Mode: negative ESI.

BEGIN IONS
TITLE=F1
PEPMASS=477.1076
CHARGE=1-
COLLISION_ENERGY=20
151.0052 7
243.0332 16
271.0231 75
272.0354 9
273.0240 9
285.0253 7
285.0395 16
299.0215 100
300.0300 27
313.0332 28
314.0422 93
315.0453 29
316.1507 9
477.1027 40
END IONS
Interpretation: Level 3: C22H22O12 | [M-H]- | Isorhamnetin-3-O-glucoside or isomer | COc1cc(-c2oc3cc(O)cc(O)c3c(=O)c2OC2OC(CO)C(O)C(O)C2O)ccc1O Could also be Rhamnetin 3-galactoside (COc1cc(O)c2c(=O)c(OC3OC(CO)C(O)C(O)C3O)c(-c3ccc(O)c(O)c3)oc2c1). Compound class: Flavonoids. Observed at 20 s.
Annotated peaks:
477.1027 C22H21O12- precursor
314.0422 C16H10O7-•
285.0395 C15H9O6-

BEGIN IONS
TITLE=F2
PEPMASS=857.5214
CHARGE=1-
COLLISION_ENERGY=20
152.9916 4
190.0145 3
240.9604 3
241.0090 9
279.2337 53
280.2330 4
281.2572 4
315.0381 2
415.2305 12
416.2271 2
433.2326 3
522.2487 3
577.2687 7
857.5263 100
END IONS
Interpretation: [M-H]- of C45H79O13P. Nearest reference: PI 18:2_18:2; the fit is partial. Compound class: phosphatidylinositol. Observed at 214 s.
Annotated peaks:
857.5263 C45H78O13P- precursor
279.2337 C18H31O2-

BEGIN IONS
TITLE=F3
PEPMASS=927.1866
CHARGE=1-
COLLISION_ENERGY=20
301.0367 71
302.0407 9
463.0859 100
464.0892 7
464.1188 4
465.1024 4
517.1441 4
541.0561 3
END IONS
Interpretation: Ion formula C42H39O24-; adduct and structure open. Observed at 22 s.
Annotated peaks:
463.0859 C21H19O12-
301.0367 C15H9O7-

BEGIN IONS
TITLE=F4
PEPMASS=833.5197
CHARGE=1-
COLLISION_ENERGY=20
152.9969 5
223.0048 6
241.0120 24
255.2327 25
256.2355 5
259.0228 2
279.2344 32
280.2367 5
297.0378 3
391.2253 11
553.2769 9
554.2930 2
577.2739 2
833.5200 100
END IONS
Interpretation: [M-H]- of PI 16:0_18:2, C43H79O13P (rule-based lipid annotation). Double-bond positions are not determined. Observed at 222 s.
Annotated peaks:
833.5200 C43H78O13P- precursor
577.2739 C27H46O11P-
553.2769 C25H46O11P-
297.0378 C9H14O9P-
279.2344 C18H31O2-
255.2327 C16H31O2-
241.0120 C6H10O8P-
152.9969 C3H6O5P-

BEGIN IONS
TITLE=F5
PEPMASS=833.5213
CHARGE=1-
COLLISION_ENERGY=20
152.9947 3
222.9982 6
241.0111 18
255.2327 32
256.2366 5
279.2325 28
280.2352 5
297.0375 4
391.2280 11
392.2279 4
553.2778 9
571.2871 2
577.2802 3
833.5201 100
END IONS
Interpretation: PI 16:0_18:2, C43H79O13P, [M-H]-; phosphatidylinositol by its class-specific fragments. Observed at 222 s.
Annotated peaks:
833.5201 C43H78O13P- precursor
577.2802 C27H46O11P-
571.2871 C25H48O12P-
553.2778 C25H46O11P-
297.0375 C9H14O9P-
279.2325 C18H31O2-
255.2327 C16H31O2-
241.0111 C6H10O8P-
152.9947 C3H6O5P-

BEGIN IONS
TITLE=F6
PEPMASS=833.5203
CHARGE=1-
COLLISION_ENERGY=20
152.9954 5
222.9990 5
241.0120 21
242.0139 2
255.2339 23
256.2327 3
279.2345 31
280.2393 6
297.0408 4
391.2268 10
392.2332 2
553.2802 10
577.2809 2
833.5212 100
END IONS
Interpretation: phosphatidylinositol; PI 16:0_18:2; C43H79O13P; [M-H]-. Observed at 221 s.
Annotated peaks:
833.5212 C43H78O13P- precursor
577.2809 C27H46O11P-
553.2802 C25H46O11P-
297.0408 C16H9O6-
279.2345 C18H31O2-
255.2339 C16H31O2-
241.0120 C6H10O8P-
152.9954 C3H6O5P-

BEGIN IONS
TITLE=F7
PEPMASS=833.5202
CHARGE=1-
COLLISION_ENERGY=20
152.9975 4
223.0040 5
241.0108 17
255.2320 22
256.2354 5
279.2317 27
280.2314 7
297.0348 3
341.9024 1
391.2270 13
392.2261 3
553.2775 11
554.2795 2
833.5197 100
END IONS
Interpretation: Head-group and chain ions give phosphatidylinositol: PI 16:0_18:2, C43H79O13P, [M-H]-. Double-bond positions are not determined. Observed at 223 s.
Annotated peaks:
833.5197 C43H78O13P- precursor
553.2775 C25H46O11P-
279.2317 C18H31O2-
255.2320 C16H31O2-
241.0108 C6H10O8P-

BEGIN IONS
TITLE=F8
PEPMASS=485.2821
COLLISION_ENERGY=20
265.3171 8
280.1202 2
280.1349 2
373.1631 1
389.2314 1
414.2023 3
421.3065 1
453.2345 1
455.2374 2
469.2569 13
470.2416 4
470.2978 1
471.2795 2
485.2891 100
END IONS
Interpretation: No confident match or formula. Observed at 106 s.

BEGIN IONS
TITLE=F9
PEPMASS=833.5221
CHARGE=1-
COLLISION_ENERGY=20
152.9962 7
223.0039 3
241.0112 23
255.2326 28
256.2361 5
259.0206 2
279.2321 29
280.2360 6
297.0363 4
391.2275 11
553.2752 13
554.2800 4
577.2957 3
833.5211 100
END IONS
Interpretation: [M-H]- of PI 16:0_18:2, C43H79O13P (rule-based lipid annotation). Observed at 224 s.
Annotated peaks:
833.5211 C43H78O13P- precursor
577.2957 C24H50O13P-
553.2752 C25H46O11P-
279.2321 C18H31O2-
255.2326 C16H31O2-
241.0112 C6H10O8P-
152.9962 C3H6O5P-

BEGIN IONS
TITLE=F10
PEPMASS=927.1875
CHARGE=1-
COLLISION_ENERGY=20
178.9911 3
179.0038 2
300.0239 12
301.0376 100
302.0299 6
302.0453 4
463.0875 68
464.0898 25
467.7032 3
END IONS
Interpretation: Ion formula C42H39O24-; adduct and structure open. Observed at 19 s.
Annotated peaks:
463.0875 C21H19O12-
301.0376 C15H9O7-

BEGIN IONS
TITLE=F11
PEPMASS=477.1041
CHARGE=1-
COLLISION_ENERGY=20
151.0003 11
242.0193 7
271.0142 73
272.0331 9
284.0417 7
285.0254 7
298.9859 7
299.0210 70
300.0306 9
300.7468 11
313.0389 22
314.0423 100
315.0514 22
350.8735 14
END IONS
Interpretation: Likely formula C22H22O12 ([M-H]-, ion C22H21O12-). Class: Flavonoids. Observed at 22 s.
Annotated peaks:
315.0514 C16H11O7-
314.0423 C16H10O7-•
313.0389 C9H13O12-
285.0254 C11H9O9-

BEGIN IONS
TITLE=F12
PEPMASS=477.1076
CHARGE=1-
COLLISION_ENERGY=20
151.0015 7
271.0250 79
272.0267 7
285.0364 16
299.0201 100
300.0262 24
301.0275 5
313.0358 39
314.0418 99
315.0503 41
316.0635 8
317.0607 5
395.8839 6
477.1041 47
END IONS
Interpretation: [M-H]- of C22H22O12: Isorhamnetin-3-O-glucoside, COc1cc(-c2oc3cc(O)cc(O)c3c(=O)c2OC2OC(CO)C(O)C(O)C2O)ccc1O, or an isomer much like it. Class: Flavonoids. Observed at 19 s.
Candidates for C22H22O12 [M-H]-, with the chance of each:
Isorhamnetin-3-O-glucoside, COc1cc(-c2oc3cc(O)cc(O)c3c(=O)c2OC2OC(CO)C(O)C(O)C2O)ccc1O 0.44
isorhamnetin 4'-O-glucopyranoside, COc1cc(-c2oc3cc(O)cc(O)c3c(=O)c2O)ccc1OC1OC(CO)C(O)C(O)C1O 0.04
none of these 0.52
Annotated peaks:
477.1041 C22H21O12- precursor
315.0503 C16H11O7-
314.0418 C16H10O7-•
313.0358 C16H9O7-

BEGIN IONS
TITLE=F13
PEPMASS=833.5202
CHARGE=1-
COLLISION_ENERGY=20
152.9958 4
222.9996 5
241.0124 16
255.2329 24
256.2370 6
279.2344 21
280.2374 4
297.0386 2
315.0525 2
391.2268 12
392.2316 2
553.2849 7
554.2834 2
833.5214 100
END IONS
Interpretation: Lipid: PI 16:0_18:2 (C43H79O13P, [M-H]-). Observed at 223 s.
Annotated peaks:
833.5214 C43H78O13P- precursor
315.0525 C16H11O7-
279.2344 C18H31O2-
255.2329 C16H31O2-
222.9996 C6H8O7P-
152.9958 C3H6O5P-

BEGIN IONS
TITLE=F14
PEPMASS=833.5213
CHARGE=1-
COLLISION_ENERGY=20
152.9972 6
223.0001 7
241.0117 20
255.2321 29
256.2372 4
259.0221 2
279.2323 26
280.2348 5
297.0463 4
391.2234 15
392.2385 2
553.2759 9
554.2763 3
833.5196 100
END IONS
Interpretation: [M-H]- of PI 16:0_18:2, C43H79O13P (rule-based lipid annotation). Double-bond positions are not determined. Observed at 222 s.
Annotated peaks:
833.5196 C43H78O13P- precursor
553.2759 C25H46O11P-
391.2234 C19H36O6P-
279.2323 C18H31O2-
259.0221 C6H12O9P-
255.2321 C16H31O2-
241.0117 C6H10O8P-
223.0001 C6H8O7P-

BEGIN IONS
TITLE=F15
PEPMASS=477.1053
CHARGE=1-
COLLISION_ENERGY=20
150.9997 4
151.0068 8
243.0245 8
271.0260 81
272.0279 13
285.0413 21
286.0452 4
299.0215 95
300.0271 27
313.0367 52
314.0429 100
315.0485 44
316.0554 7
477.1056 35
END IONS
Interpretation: [M-H]- of C22H22O12: Isorhamnetin-3-O-glucoside, COc1cc(-c2oc3cc(O)cc(O)c3c(=O)c2OC2OC(CO)C(O)C(O)C2O)ccc1O, or an isomer much like it. Class: Flavonoids. Observed at 17 s.
Candidates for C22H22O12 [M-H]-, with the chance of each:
Isorhamnetin-3-O-glucoside, COc1cc(-c2oc3cc(O)cc(O)c3c(=O)c2OC2OC(CO)C(O)C(O)C2O)ccc1O 0.44
isorhamnetin 4'-O-glucopyranoside, COc1cc(-c2oc3cc(O)cc(O)c3c(=O)c2O)ccc1OC1OC(CO)C(O)C(O)C1O 0.04
none of these 0.52
Annotated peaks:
477.1056 C22H21O12- precursor
314.0429 C16H10O7-•
313.0367 C16H9O7-
285.0413 C15H9O6-

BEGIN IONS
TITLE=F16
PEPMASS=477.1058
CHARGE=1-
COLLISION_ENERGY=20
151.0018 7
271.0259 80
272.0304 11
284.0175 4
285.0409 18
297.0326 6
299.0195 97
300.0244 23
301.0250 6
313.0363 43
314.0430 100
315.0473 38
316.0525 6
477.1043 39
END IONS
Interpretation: [M-H]- of C22H22O12: Isorhamnetin-3-O-glucoside, COc1cc(-c2oc3cc(O)cc(O)c3c(=O)c2OC2OC(CO)C(O)C(O)C2O)ccc1O, or an isomer much like it. Class: Flavonoids. Observed at 15 s.
Candidates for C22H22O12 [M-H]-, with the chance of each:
Isorhamnetin-3-O-glucoside, COc1cc(-c2oc3cc(O)cc(O)c3c(=O)c2OC2OC(CO)C(O)C(O)C2O)ccc1O 0.44
isorhamnetin 4'-O-glucopyranoside, COc1cc(-c2oc3cc(O)cc(O)c3c(=O)c2O)ccc1OC1OC(CO)C(O)C(O)C1O 0.04
none of these 0.52
Annotated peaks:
477.1043 C22H21O12- precursor
314.0430 C16H10O7-•
313.0363 C16H9O7-
285.0409 C15H9O6-

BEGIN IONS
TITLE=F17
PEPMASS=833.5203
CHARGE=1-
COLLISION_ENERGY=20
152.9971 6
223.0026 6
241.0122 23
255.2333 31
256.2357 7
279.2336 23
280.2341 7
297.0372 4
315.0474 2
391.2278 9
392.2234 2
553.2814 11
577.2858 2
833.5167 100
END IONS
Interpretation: Level 3: PI 16:0_18:2 | C43H79O13P | [M-H]-. Chain lengths come from the fragments; sn-positions and double-bond positions are open. Observed at 221 s.
Annotated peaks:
833.5167 C43H78O13P- precursor
553.2814 C25H46O11P-
297.0372 C9H14O9P-
279.2336 C18H31O2-
255.2333 C16H31O2-
241.0122 C6H10O8P-

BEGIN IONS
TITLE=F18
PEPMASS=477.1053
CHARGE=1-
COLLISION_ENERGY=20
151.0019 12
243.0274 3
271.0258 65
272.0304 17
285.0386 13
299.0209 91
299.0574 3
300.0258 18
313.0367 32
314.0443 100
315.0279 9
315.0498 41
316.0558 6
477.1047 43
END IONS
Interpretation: [M-H]- of C22H22O12: Isorhamnetin-3-O-glucoside, COc1cc(-c2oc3cc(O)cc(O)c3c(=O)c2OC2OC(CO)C(O)C(O)C2O)ccc1O, or an isomer much like it. Class: Flavonoids. Observed at 18 s.
Candidates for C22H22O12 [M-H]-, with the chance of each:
Isorhamnetin-3-O-glucoside, COc1cc(-c2oc3cc(O)cc(O)c3c(=O)c2OC2OC(CO)C(O)C(O)C2O)ccc1O 0.44
isorhamnetin 4'-O-glucopyranoside, COc1cc(-c2oc3cc(O)cc(O)c3c(=O)c2O)ccc1OC1OC(CO)C(O)C(O)C1O 0.04
none of these 0.52
Annotated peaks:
477.1047 C22H21O12- precursor
314.0443 C16H10O7-•
313.0367 C16H9O7-
285.0386 C15H9O6-

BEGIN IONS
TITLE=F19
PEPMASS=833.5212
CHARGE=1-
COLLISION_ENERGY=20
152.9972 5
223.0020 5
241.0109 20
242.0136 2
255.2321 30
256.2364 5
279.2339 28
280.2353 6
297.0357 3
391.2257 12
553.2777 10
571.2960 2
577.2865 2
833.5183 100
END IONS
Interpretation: Head-group and chain ions give phosphatidylinositol: PI 16:0_18:2, C43H79O13P, [M-H]-. Observed at 223 s.
Annotated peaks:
833.5183 C43H78O13P- precursor
553.2777 C25H46O11P-
279.2339 C18H31O2-
255.2321 C16H31O2-
241.0109 C6H10O8P-

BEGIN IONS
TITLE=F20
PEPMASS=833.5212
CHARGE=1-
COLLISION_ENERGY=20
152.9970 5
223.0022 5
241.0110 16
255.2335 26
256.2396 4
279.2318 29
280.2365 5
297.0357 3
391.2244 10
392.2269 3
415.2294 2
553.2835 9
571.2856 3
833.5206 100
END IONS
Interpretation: Lipid: PI 16:0_18:2 (C43H79O13P, [M-H]-). Chain lengths come from the fragments; sn-positions and double-bond positions are open. Observed at 223 s.
Annotated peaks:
833.5206 C43H78O13P- precursor
571.2856 C25H48O12P-
415.2294 C28H31O3-
391.2244 C19H36O6P-
279.2318 C18H31O2-
255.2335 C16H31O2-
241.0110 C6H10O8P-
152.9970 C3H6O5P-

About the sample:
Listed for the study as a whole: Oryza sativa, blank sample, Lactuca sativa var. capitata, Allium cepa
MS platform: Waters Xevo G2 Q-Tof
Run details: tissue: bulb; organism: Allium cepa
Title: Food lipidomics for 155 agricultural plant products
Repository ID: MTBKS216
